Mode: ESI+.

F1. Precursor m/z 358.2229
107.086 26 | 109.065 35 | 111.080 67 <C7H11O+> | 113.060 40 <C6H9O2+> | 125.096 44 <C8H13O+> | 127.075 35 | 147.117 176 <C11H15+> | 151.112 106 | 167.107 50 <C10H15O2+ (loss of C8H17NO4)> | 171.065 30 | 177.091 36 | 181.086 42 <C10H13O3+ (loss of C8H19NO3)> | 189.164 143 <C14H21+ (loss of C4H11NO6)> | 195.102 69 <C11H15O3+ (loss of C7H17NO3)> | 199.096 50 <C10H15O4+ (loss of C8H17NO2)> | 213.112 117 <C11H17O4+ (loss of C7H15NO2)> | 227.092 65 <C11H15O5+ (loss of C7H17NO)> | 227.127 29 | 231.175 31 | 249.185 41 <C16H25O2+ (loss of C2H7NO4)> | 259.169 81 <C17H23O2+ (loss of CH9NO4)> | 269.154 35 | 277.180 265 <C17H25O3+ (loss of CH7NO3)> | 287.164 111 <C18H23O3+ (loss of H9NO3)> | 295.190 119 <C17H27O4+ (loss of CH5NO2)> | 305.174 206 <C18H25O4+ (loss of 2 H2O + NH3)> | 323.185 999 <C18H27O5+ (loss of H2O + NH3)> | 341.196 93 <C18H29O6+ (loss of NH3)>
Interpretation: Ion C18H32NO6+, likely [M+NH4]+ of C18H28O6; structure open. tR 7.6 min.

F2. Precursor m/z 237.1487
81.070 251 <C6H9+ (loss of C8H12O3)> | 83.086 97 <C6H11+ (loss of C8H10O3)> | 93.070 104 <C7H9+ (loss of C7H12O3)> | 107.086 286 <C8H11+ (loss of C6H10O3)> | 109.065 327 <C7H9O+ (loss of C7H12O2)> | 111.044 47 <C6H7O2+ (loss of C8H14O)> | 111.080 177 <C7H11O+ (loss of C7H10O2)> | 113.060 649 <C6H9O2+ (loss of C8H12O)> | 121.102 199 | 123.117 102 | 127.076 147 <C7H11O2+ (loss of C7H10O)> | 131.086 54 <C10H11+ (loss of C4H10O3)> | 133.102 242 <C10H13+ (loss of C4H8O3)> | 135.081 48 <C9H11O+ (loss of C5H10O2)> | 135.117 999 | 145.102 55 <C11H13+ (loss of C3H8O3)> | 149.097 92 <C10H13O+ (loss of C4H8O2)> | 151.112 47 | 159.066 90 | 160.069 139 | 163.112 111 <C11H15O+ (loss of C3H6O2)> | 163.148 173 <C12H19+ (loss of C2H2O3)> | 173.133 252 <C13H17+ (loss of CH2O2 + H2O)> | 177.127 49 <C12H17O+ (loss of C2H4O2)> | 191.143 410 <C13H19O+ (loss of CH2O2)> | 209.154 155 <C13H21O2+ (loss of CO)> | 219.138 259 <C14H19O2+ (loss of H2O)> | 237.149 140 <C14H21O3+ (precursor)>
Interpretation: The ion is C14H21O3+. tR 7.6 min.

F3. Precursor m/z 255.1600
81.070 194 <C6H9+ (loss of C8H14O4)> | 83.086 226 <C6H11+ (loss of C8H12O4)> | 95.086 180 <C7H11+ (loss of C7H12O4)> | 107.086 245 <C8H11+ (loss of C6H12O4)> | 109.065 186 <C7H9O+ (loss of C7H14O3)> | 109.101 162 <C8H13+ (loss of C6H10O4)> | 111.044 101 | 111.080 194 <C7H11O+ (loss of C7H12O3)> | 113.060 680 <C6H9O2+ (loss of C8H14O2)> | 121.101 198 | 123.117 263 | 127.075 143 | 133.101 245 <C10H13+ (loss of C4H10O4)> | 135.080 147 <C9H11O+ (loss of C5H12O3)> | 135.117 472 | 139.076 134 | 149.097 124 <C10H13O+ (loss of C4H10O3)> | 151.112 384 | 163.112 143 <C11H15O+ (loss of C3H8O3)> | 163.148 281 <C12H19+ (loss of C2H4O4)> | 169.122 85 | 173.133 338 <C13H17+ (loss of CH6O4)> | 181.086 124 | 191.143 635 <C13H19O+ (loss of CH2O2 + H2O)> | 209.154 999 <C13H21O2+ (loss of CH2O2)> | 219.138 554 <C14H19O2+ (loss of 2 H2O)> | 237.149 900 <C14H21O3+ (loss of H2O)> | 255.159 624 <C14H23O4+ (precursor)>
Interpretation: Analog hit: a known compound | CC(C(=O)O)=C1CCC2(C)CCC(O)C(C)C2C1=O | [M+H]+ | delta -12.0000 | -C. 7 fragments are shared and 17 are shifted. That gives C14H22O4 ([M+H]+). The scaffold is a hypothesis. tR 7.6 min.

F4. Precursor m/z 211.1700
81.070 128 <C6H9+ (loss of C7H14O2)> | 83.086 203 <C6H11+ (loss of C7H12O2)> | 93.070 39 | 95.086 240 <C7H11+ (loss of C6H12O2)> | 105.070 34 | 107.086 104 <C8H11+ (loss of C5H12O2)> | 109.101 364 <C8H13+ (loss of C5H10O2)> | 111.080 42 <C7H11O+ (loss of C6H12O)> | 119.086 220 | 121.101 356 | 123.080 53 <C8H11O+ (loss of C5H12O)> | 123.117 288 | 133.101 341 <C10H13+ (loss of C3H10O2)> | 135.117 993 | 137.096 166 <C9H13O+ (loss of C4H10O)> | 137.132 999 <C10H17+ (loss of C3H6O2)> | 141.091 22 | 147.117 24 | 151.112 317 | 155.107 31 | 165.164 142 <C12H21+ (loss of CH2O2)> | 175.148 821 <C13H19+ (loss of 2 H2O)> | 193.159 790 <C13H21O+ (loss of H2O)> | 211.169 67 <C13H23O2+ (precursor)>
Interpretation: The ion is C13H23O2+. tR 7.6 min.

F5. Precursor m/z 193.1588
81.070 74 <C6H9+ (loss of C7H12O)> | 83.086 55 <C6H11+ (loss of C7H10O)> | 91.054 23 | 93.070 57 <C7H9+ (loss of C6H12O)> | 95.086 96 <C7H11+ (loss of C6H10O)> | 105.070 52 <C8H9+ (loss of C5H12O)> | 107.086 140 <C8H11+ (loss of C5H10O)> | 109.065 29 | 109.101 139 <C8H13+ (loss of C5H8O)> | 111.080 21 | 119.086 219 <C9H11+ (loss of C4H10O)> | 121.101 262 | 123.081 71 <C8H11O+ (loss of C5H10)> | 123.117 308 | 133.101 356 <C10H13+ (loss of C3H8O)> | 135.117 999 | 137.096 162 <C9H13O+ (loss of C4H8)> | 137.132 66 <C10H17+ (loss of C3H4O)> | 147.117 27 | 151.112 388 | 165.164 30 | 175.148 496 <C13H19+ (loss of H2O)> | 193.159 360 <C13H21O+ (precursor)>
Interpretation: The ion is C13H21O+. tR 7.6 min.

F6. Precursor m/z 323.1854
107.086 38 | 109.065 40 | 111.081 101 <C7H11O+> | 121.101 40 | 123.117 35 | 125.096 40 <C8H13O+ (loss of C10H14O4)> | 127.076 40 | 133.101 38 | 137.096 61 <C9H13O+ (loss of C9H14O4)> | 139.112 36 | 147.117 130 <C11H15+ (loss of C7H12O5)> | 151.112 298 | 167.107 161 <C10H15O2+ (loss of C8H12O3)> | 171.066 32 | 173.133 29 | 177.091 33 | 189.164 999 <C14H21+ (loss of C4H6O5)> | 191.143 50 <C13H19O+ (loss of C5H8O4)> | 195.102 32 | 213.112 71 <C11H17O4+ (loss of C7H10O)> | 231.175 53 <C16H23O+ (loss of C2H4O4)> | 235.170 47 <C15H23O2+ (loss of C3H4O3)> | 249.185 100 <C16H25O2+ (loss of C2H2O3)> | 259.169 90 <C17H23O2+ (loss of CH2O2 + H2O)> | 277.180 166 <C17H25O3+ (loss of CH2O2)> | 287.164 36 | 305.175 89 <C18H25O4+ (loss of H2O)> | 323.185 589 <C18H27O5+ (precursor)>
Interpretation: The ion is C18H27O5+. tR 7.7 min.

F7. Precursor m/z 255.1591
81.070 225 <C6H9+ (loss of C8H14O4)> | 83.086 146 <C6H11+ (loss of C8H12O4)> | 93.070 75 <C7H9+ (loss of C7H14O4)> | 107.086 178 <C8H11+ (loss of C6H12O4)> | 109.065 233 <C7H9O+ (loss of C7H14O3)> | 111.044 225 <C6H7O2+ (loss of C8H16O2)> | 111.080 199 <C7H11O+ (loss of C7H12O3)> | 113.060 86 <C6H9O2+ (loss of C8H14O2)> | 121.101 151 | 123.081 78 <C8H11O+ (loss of C6H12O3)> | 123.117 285 | 127.075 599 <C7H11O2+ (loss of C7H12O2)> | 133.101 87 <C10H13+ (loss of C4H10O4)> | 135.080 98 <C9H11O+ (loss of C5H12O3)> | 135.117 111 | 139.075 135 <C8H11O2+ (loss of C6H12O2)> | 141.091 83 <C8H13O2+ (loss of C6H10O2)> | 151.112 151 | 153.091 104 <C9H13O2+ (loss of C5H10O2)> | 163.148 351 <C12H19+ (loss of C2H4O4)> | 167.107 64 <C10H15O2+ (loss of C4H8O2)> | 173.133 325 <C13H17+ (loss of CH6O4)> | 191.143 788 <C13H19O+ (loss of CH2O2 + H2O)> | 201.127 158 <C14H17O+ (loss of 3 H2O)> | 209.154 183 <C13H21O2+ (loss of CH2O2)> | 219.138 999 <C14H19O2+ (loss of 2 H2O)> | 237.149 194 <C14H21O3+ (loss of H2O)> | 255.159 658 <C14H23O4+ (precursor)>
Interpretation: The ion is C14H23O4+. tR 7.7 min.

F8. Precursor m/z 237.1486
79.054 171 <C6H7+ (loss of C8H14O3)> | 81.070 715 <C6H9+ (loss of C8H12O3)> | 83.086 234 <C6H11+ (loss of C8H10O3)> | 93.070 190 <C7H9+ (loss of C7H12O3)> | 95.086 133 <C7H11+ (loss of C7H10O3)> | 107.086 349 <C8H11+ (loss of C6H10O3)> | 109.065 575 <C7H9O+ (loss of C7H12O2)> | 111.044 218 <C6H7O2+ (loss of C8H14O)> | 111.081 487 <C7H11O+ (loss of C7H10O2)> | 113.060 339 <C6H9O2+ (loss of C8H12O)> | 119.086 117 <C9H11+ (loss of C5H10O3)> | 121.101 336 | 123.081 112 <C8H11O+ (loss of C6H10O2)> | 123.117 164 | 127.075 999 <C7H11O2+ (loss of C7H10O)> | 131.086 131 <C10H11+ (loss of C4H10O3)> | 133.101 201 <C10H13+ (loss of C4H8O3)> | 135.081 247 <C9H11O+ (loss of C5H10O2)> | 135.117 369 | 145.102 118 <C11H13+ (loss of C3H8O3)> | 151.112 112 | 163.112 104 <C11H15O+ (loss of C3H6O2)> | 163.148 232 <C12H19+ (loss of C2H2O3)> | 173.133 507 <C13H17+ (loss of CH2O2 + H2O)> | 191.143 841 <C13H19O+ (loss of CH2O2)> | 201.128 236 <C14H17O+ (loss of 2 H2O)> | 219.138 865 <C14H19O2+ (loss of H2O)> | 237.148 195 <C14H21O3+ (precursor)>
Interpretation: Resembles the [M+H-H2O]+ spectrum of 2-(6-hydroxy-6-methyloctyl)-2H-furan-5-one (CCC(C)(O)CCCCCC1C=CC(=O)O1, m/z 209.1536); the precursor differs by +CO. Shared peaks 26, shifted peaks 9. Ion formula C14H21O3+. The formula is firmer than the structure. May be an in-source fragment of F7. tR 7.7 min.

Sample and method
Source given for the study: environmental samples
Mass spectrometer: Q Exactive
Preparation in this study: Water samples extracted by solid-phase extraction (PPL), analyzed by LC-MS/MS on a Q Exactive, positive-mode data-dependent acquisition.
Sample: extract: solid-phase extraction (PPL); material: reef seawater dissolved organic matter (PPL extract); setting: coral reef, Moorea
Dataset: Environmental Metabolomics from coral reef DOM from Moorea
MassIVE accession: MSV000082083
